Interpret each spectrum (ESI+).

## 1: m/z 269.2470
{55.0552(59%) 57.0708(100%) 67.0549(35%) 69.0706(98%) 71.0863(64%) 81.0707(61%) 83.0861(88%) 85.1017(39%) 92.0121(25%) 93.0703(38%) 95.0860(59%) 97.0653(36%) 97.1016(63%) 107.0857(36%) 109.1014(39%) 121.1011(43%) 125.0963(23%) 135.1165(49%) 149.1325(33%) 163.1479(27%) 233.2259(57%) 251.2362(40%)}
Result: Ion formula C17H33O2+; adduct and structure open. Elutes at 34.0 min.
Peak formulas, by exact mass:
135.1165 C10H15+
125.0963 C8H13O+
121.1011 C9H13+
109.1014 C8H13+
107.0857 C8H11+
97.1016 C7H13+
97.0653 C6H9O+
95.0860 C7H11+
93.0703 C7H9+
85.1017 C6H13+
83.0861 C6H11+
81.0707 C6H9+
71.0863 C5H11+
69.0706 C5H9+
67.0549 C5H7+
57.0708 C4H9+
55.0552 C4H7+
Ranked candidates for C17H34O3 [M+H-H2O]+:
methyl 7-hydroxyhexadecanoate, CCCCCCCCCC(O)CCCCCC(=O)OC 7%
methyl 10-hydroxyhexadecanoate, CCCCCCC(O)CCCCCCCCC(=O)OC 7%
methyl 8-hydroxyhexadecanoate, CCCCCCCCC(O)CCCCCCC(=O)OC 6%
methyl 6-hydroxyhexadecanoate, CCCCCCCCCCC(O)CCCCC(=O)OC 5%
methyl 9-hydroxyhexadecanoate, CCCCCCCC(O)CCCCCCCC(=O)OC 3%
not listed 72%

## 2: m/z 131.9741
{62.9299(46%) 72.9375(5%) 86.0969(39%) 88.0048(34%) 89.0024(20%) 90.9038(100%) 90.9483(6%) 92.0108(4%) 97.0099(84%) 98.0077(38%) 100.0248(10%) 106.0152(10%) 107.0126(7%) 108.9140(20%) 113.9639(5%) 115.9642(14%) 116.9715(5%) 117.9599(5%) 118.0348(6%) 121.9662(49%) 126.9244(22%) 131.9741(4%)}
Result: Not annotated. Elutes at 34.1 min.

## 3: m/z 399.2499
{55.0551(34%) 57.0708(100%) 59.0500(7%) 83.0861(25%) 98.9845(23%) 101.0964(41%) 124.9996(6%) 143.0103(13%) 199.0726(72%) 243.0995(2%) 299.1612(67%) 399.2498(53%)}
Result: C18H39O7P, seen as [M+H]+; assigned to Tri(butoxyethyl)phosphate, CCCCOCCOP(=O)(OCCOCCCC)OCCOCCCC. Elutes at 34.1 min.
Peak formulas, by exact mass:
399.2498 C18H40O7P+ (precursor)
199.0726 C6H16O5P+
143.0103 C2H8O5P+
124.9996 C2H6O4P+
101.0964 C6H13O+
98.9845 H4O4P+
83.0861 C6H11+
59.0500 C3H7O+
57.0708 C4H9+
55.0551 C4H7+
Ranked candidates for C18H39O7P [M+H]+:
Tri(butoxyethyl)phosphate, CCCCOCCOP(=O)(OCCOCCCC)OCCOCCCC 97%
not listed 3%

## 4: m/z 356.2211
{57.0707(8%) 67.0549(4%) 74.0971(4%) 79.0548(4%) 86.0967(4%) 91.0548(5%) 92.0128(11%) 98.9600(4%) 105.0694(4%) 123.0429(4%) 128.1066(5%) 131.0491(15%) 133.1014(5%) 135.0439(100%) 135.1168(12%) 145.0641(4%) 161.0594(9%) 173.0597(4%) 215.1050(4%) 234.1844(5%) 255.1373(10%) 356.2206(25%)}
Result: Ion formula C22H30NO3+; adduct and structure open. Elutes at 34.5 min.
Peak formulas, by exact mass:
356.2206 C22H30NO3+ (precursor)
161.0594 C10H9O2+
135.1168 C10H15+
135.0439 C8H7O2+
133.1014 C10H13+
131.0491 C9H7O+
128.1066 C7H14NO+
91.0548 C7H7+
79.0548 C6H7+
67.0549 C5H7+
57.0707 C4H9+

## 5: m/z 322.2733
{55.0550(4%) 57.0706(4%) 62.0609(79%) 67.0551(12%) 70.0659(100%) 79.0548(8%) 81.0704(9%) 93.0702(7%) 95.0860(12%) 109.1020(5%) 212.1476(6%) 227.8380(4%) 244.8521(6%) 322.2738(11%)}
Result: [M+H]+ of NAE 18:3, C20H35NO2 (rule-based lipid annotation). The chain is known only by its carbons and double bonds. Elutes at 34.5 min.
Peak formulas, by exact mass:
322.2738 C20H36NO2+ (precursor)
109.1020 C8H13+
95.0860 C7H11+
93.0702 C7H9+
81.0704 C6H9+
79.0548 C6H7+
70.0659 C4H8N+
67.0551 C5H7+
62.0609 C2H8NO+

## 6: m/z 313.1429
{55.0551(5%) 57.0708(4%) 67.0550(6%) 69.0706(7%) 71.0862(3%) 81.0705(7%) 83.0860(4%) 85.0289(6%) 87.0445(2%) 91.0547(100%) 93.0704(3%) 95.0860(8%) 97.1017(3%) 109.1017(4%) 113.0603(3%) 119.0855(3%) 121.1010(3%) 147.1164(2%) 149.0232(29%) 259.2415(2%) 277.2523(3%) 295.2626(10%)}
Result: Ion C19H21O4+, likely [M+H]+ of C19H20O4; structure open. Elutes at 34.9 min.
Peak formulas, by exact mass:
149.0232 C8H5O3+
109.1017 C8H13+
95.0860 C7H11+
91.0547 C7H7+
85.0289 C4H5O2+
83.0860 C6H11+
81.0705 C6H9+
69.0706 C5H9+
67.0550 C5H7+
55.0551 C4H7+
Ranked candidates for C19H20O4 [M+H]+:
Benzyl butyl phthalate, CCCCOC(=O)c1ccccc1C(=O)OCc1ccccc1 12%
not listed 88%

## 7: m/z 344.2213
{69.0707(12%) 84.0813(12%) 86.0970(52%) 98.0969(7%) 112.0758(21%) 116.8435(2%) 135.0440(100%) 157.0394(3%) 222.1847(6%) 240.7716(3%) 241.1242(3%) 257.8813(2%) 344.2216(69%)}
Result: Putatively Piperolein B (C21H29NO3, [M+H]+): O=C(CCCCCCC=Cc1ccc2c(c1)OCO2)N1CCCCC1. Elutes at 34.9 min.
Peak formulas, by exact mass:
344.2216 C21H30NO3+ (precursor)
135.0440 C8H7O2+
112.0758 C6H10NO+
98.0969 C6H12N+
86.0970 C5H12N+
84.0813 C5H10N+ tetrahydropyridinium (piperidine type)
69.0707 C5H9+

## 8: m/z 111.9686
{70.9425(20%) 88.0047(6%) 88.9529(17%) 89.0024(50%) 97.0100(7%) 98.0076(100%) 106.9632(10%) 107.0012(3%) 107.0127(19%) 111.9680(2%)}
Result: Unassigned. Elutes at 34.9 min.

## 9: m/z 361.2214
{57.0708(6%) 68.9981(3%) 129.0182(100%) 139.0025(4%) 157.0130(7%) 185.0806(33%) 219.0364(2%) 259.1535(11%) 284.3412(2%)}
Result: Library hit: Tributyl citrate; C18H32O7; [M+H]+; CCCCOC(=O)CC(O)(CC(=O)OCCCC)C(=O)OCCCC. Elutes at 35.1 min.
Peak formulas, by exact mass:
185.0806 C9H13O4+
157.0130 C6H5O5+
129.0182 C5H5O4+
68.9981 C3HO2+
57.0708 C4H9+

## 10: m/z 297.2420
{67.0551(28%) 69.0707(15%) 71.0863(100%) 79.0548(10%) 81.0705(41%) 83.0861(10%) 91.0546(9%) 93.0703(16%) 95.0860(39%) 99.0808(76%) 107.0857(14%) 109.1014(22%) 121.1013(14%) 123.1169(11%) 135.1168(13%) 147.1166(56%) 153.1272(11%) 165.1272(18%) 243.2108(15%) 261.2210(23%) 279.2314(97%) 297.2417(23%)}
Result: Ion formula C18H33O3+; adduct and structure open. Elutes at 35.1 min.
Peak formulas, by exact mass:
297.2417 C18H33O3+ (precursor)
261.2210 C18H29O+
243.2108 C18H27+
165.1272 C11H17O+
153.1272 C10H17O+
147.1166 C11H15+
135.1168 C10H15+
123.1169 C9H15+
121.1013 C9H13+
109.1014 C8H13+
107.0857 C8H11+
99.0808 C6H11O+
95.0860 C7H11+
93.0703 C7H9+
91.0546 C7H7+
83.0861 C6H11+
81.0705 C6H9+
79.0548 C6H7+
71.0863 C5H11+
69.0707 C5H9+
67.0551 C5H7+

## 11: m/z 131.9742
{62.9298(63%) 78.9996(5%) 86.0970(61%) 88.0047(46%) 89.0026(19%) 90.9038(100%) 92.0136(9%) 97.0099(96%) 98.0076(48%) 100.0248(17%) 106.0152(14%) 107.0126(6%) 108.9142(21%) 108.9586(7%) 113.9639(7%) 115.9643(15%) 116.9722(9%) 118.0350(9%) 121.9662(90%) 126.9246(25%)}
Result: No confident match or formula. Elutes at 35.2 min.

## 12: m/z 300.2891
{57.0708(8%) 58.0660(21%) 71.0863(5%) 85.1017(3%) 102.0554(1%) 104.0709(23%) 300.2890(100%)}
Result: Ion formula C18H38NO2+; adduct and structure open. Elutes at 35.3 min.
Peak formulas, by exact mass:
300.2890 C18H38NO2+ (precursor)
104.0709 C4H10NO2+
85.1017 C6H13+
71.0863 C5H11+
58.0660 C3H8N+
57.0708 C4H9+
Ranked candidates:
laurcetium, CCCCCCCCCCCC[N+](C)(C)CC(=O)OCC as [M]+ 6%
carboxymethyl-dimethyl-tetradecylazanium, CCCCCCCCCCCCCC[N+](C)(C)CC(=O)O as [M+H]+ 4%
not listed 90%

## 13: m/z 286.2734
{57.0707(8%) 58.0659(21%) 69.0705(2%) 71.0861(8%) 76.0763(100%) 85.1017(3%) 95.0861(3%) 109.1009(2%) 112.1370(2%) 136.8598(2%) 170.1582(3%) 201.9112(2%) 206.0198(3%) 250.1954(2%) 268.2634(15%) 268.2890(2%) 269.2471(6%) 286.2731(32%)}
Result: Ion C17H36NO2+, likely [M+H]+ of C17H35NO2; structure open. Elutes at 35.3 min.
Peak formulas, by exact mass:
286.2731 C17H36NO2+ (precursor)
268.2634 C17H34NO+
76.0763 C3H10NO+
71.0861 C5H11+
58.0659 C3H8N+
57.0707 C4H9+
Ranked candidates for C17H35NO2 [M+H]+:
N-(2-hydroxypropyl)tetradecanamide, CCCCCCCCCCCCCC(=O)NCC(C)O 52%
not listed 48%

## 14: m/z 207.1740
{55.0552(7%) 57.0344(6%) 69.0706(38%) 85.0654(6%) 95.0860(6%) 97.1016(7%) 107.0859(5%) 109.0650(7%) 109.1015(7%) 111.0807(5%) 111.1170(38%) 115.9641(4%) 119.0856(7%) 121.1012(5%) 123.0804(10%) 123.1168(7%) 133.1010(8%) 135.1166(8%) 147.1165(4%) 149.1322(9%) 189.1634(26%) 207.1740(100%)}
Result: Ion formula C14H23O+; adduct and structure open. Elutes at 35.4 min.
Peak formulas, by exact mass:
207.1740 C14H23O+ (precursor)
189.1634 C14H21+
149.1322 C11H17+
147.1165 C11H15+
135.1166 C10H15+
133.1010 C10H13+
123.1168 C9H15+
123.0804 C8H11O+
121.1012 C9H13+
119.0856 C9H11+
111.1170 C8H15+
111.0807 C7H11O+
109.1015 C8H13+
109.0650 C7H9O+
107.0859 C8H11+
97.1016 C7H13+
95.0860 C7H11+
85.0654 C5H9O+
69.0706 C5H9+
57.0344 C3H5O+
55.0552 C4H7+

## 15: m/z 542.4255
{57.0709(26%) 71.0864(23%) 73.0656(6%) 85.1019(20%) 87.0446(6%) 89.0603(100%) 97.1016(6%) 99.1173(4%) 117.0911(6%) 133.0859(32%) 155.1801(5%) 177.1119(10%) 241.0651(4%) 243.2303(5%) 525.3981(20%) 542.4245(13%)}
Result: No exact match. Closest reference: Polidocanol, CCCCCCCCCCCCOCCOCCOCCOCCOCCOCCOCCOCCOCCO ([M+NH4]+ 600.4681), shifted by -58.0419 (-C3H6O). Ion C27H60NO9+, neutral C27H56O9. The scaffold is a hypothesis. Elutes at 35.4 min.
Peak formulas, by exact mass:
542.4245 C27H60NO9+ (precursor)
177.1119 C8H17O4+
155.1801 C11H23+
133.0859 C6H13O3+
117.0911 C6H13O2+
99.1173 C7H15+
97.1016 C7H13+
89.0603 C4H9O2+
87.0446 C4H7O2+
85.1019 C6H13+
73.0656 C4H9O+
71.0864 C5H11+
57.0709 C4H9+

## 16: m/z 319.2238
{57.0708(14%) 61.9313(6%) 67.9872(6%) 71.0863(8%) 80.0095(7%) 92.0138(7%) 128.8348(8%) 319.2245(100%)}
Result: Ion formula C18H32NaO3+; adduct and structure open. Another ion of the same compound would help confirm this. Elutes at 35.4 min.
Peak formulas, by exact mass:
319.2245 C18H32NaO3+ (precursor)
71.0863 C5H11+
57.0708 C4H9+

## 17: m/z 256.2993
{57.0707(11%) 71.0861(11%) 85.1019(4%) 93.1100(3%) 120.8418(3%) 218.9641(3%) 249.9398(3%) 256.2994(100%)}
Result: Ion formula C17H38N+; adduct and structure open. Elutes at 35.5 min.
Peak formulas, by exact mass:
256.2994 C17H38N+ (precursor)
85.1019 C6H13+
71.0861 C5H11+
57.0707 C4H9+

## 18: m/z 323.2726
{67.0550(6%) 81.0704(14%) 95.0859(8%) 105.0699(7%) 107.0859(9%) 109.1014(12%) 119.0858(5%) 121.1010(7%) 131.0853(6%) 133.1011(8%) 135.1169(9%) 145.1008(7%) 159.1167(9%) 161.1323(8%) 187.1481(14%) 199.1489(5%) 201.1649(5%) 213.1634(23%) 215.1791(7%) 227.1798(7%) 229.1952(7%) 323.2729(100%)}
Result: Ion formula C24H35+; adduct and structure open. Elutes at 35.7 min.
Peak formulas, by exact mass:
323.2729 C24H35+ (precursor)
229.1952 C17H25+
227.1798 C17H23+
215.1791 C16H23+
213.1634 C16H21+
201.1649 C15H21+
199.1489 C15H19+
187.1481 C14H19+
161.1323 C12H17+
159.1167 C12H15+
145.1008 C11H13+
135.1169 C10H15+
133.1011 C10H13+
131.0853 C10H11+
121.1010 C9H13+
119.0858 C9H11+
109.1014 C8H13+
107.0859 C8H11+
105.0699 C8H9+
95.0859 C7H11+
81.0704 C6H9+
67.0550 C5H7+

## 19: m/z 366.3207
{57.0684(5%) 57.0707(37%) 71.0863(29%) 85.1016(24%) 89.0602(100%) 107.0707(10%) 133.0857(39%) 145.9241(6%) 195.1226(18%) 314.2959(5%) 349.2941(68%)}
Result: Ion C19H44NO5+, likely [M+NH4]+ of C19H40O5; structure open. Elutes at 35.8 min.
Peak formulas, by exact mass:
195.1226 C8H19O5+
107.0707 C4H11O3+
85.1016 C6H13+
71.0863 C5H11+
57.0707 C4H9+
Ranked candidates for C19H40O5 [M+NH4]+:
2-[2-[2-(2-undecoxyethoxy)ethoxy]ethoxy]ethanol, CCCCCCCCCCCOCCOCCOCCOCCO 49%
not listed 51%

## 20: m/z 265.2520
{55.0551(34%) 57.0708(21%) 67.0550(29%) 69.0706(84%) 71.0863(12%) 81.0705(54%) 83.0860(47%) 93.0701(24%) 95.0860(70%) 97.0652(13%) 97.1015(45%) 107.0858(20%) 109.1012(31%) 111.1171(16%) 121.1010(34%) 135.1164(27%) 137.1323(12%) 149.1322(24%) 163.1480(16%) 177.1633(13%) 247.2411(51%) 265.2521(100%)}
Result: Ion C18H33O+, likely [M+H-H2O]+ of C18H34O2; structure open. Elutes at 35.9 min.
Peak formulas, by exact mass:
265.2521 C18H33O+ (precursor)
177.1633 C13H21+
163.1480 C12H19+
149.1322 C11H17+
137.1323 C10H17+
135.1164 C10H15+
121.1010 C9H13+
111.1171 C8H15+
109.1012 C8H13+
107.0858 C8H11+
97.1015 C7H13+
97.0652 C6H9O+
95.0860 C7H11+
93.0701 C7H9+
83.0860 C6H11+
81.0705 C6H9+
71.0863 C5H11+
69.0706 C5H9+
67.0550 C5H7+
57.0708 C4H9+
55.0551 C4H7+

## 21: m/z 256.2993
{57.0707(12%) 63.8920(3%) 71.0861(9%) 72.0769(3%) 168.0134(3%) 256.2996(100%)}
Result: Ion formula C17H38N+; adduct and structure open. Elutes at 36.1 min.
Peak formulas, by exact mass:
256.2996 C17H38N+ (precursor)
71.0861 C5H11+
57.0707 C4H9+

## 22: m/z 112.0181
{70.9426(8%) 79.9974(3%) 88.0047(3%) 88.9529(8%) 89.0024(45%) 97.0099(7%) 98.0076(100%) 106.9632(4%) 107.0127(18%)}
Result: No annotation. Elutes at 36.2 min.

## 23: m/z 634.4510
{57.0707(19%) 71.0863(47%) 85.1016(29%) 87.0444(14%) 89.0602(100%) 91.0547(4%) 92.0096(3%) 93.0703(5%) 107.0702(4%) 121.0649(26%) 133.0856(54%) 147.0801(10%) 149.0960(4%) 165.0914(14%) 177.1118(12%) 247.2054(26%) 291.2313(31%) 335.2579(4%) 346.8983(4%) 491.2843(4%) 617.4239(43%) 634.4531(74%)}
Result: Level 2: Nonoxynol-9 | C33H60O10 | [M+NH4]+ | O(CCOCCOCCOCCOCCO)CCOCCOCCOCCOc1ccc(CCCCCCCCC)cc1. Elutes at 36.2 min.
Peak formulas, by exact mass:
634.4531 C33H64NO10+ (precursor)
335.2579 C21H35O3+
247.2054 C17H27O+
177.1118 C8H17O4+
165.0914 C10H13O2+
149.0960 C10H13O+
147.0801 C10H11O+
133.0856 C6H13O3+
121.0649 C8H9O+
107.0702 C4H11O3+
93.0703 C7H9+
91.0547 C7H7+ benzyl/tropylium
89.0602 C4H9O2+
87.0444 C4H7O2+
85.1016 C6H13+
71.0863 C5H11+
57.0707 C4H9+

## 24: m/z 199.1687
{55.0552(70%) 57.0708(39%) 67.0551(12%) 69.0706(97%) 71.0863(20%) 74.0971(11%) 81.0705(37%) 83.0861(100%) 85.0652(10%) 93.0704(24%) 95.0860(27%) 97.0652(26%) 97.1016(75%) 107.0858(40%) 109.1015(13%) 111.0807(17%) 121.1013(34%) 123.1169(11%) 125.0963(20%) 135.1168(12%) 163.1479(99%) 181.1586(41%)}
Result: Ion formula C12H23O2+; adduct and structure open. Elutes at 36.3 min.
Peak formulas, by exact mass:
181.1586 C12H21O+
163.1479 C12H19+
135.1168 C10H15+
125.0963 C8H13O+
123.1169 C9H15+
121.1013 C9H13+
111.0807 C7H11O+
109.1015 C8H13+
107.0858 C8H11+
97.1016 C7H13+
97.0652 C6H9O+
95.0860 C7H11+
93.0704 C7H9+
85.0652 C5H9O+
83.0861 C6H11+
81.0705 C6H9+
71.0863 C5H11+
69.0706 C5H9+
67.0551 C5H7+
57.0708 C4H9+
55.0552 C4H7+
Ranked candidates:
5-Dodecanolide, CCCCCCCC1CCCC(=O)O1 as [M+H]+ 30%
3-hydroxylauric acid, CCCCCCCCCC(O)CC(=O)O as [M+H-H2O]+ 3%
not listed 67%

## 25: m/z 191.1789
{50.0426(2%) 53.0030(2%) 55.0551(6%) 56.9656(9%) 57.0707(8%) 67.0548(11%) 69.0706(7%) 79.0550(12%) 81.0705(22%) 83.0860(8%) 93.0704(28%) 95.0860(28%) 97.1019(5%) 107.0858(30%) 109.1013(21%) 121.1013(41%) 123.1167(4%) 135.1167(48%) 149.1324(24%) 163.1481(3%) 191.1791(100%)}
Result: Ion formula C14H23+; adduct and structure open. Elutes at 36.3 min.
Peak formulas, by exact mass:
191.1791 C14H23+ (precursor)
163.1481 C12H19+
149.1324 C11H17+
135.1167 C10H15+
123.1167 C9H15+
121.1013 C9H13+
109.1013 C8H13+
107.0858 C8H11+
97.1019 C7H13+
95.0860 C7H11+
93.0704 C7H9+
83.0860 C6H11+
81.0705 C6H9+
79.0550 C6H7+
69.0706 C5H9+
67.0548 C5H7+
57.0707 C4H9+
55.0551 C4H7+

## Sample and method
Instrument: Q Exactive
Material: sewage sludge
Method: iterative inclusion list acquisition
Data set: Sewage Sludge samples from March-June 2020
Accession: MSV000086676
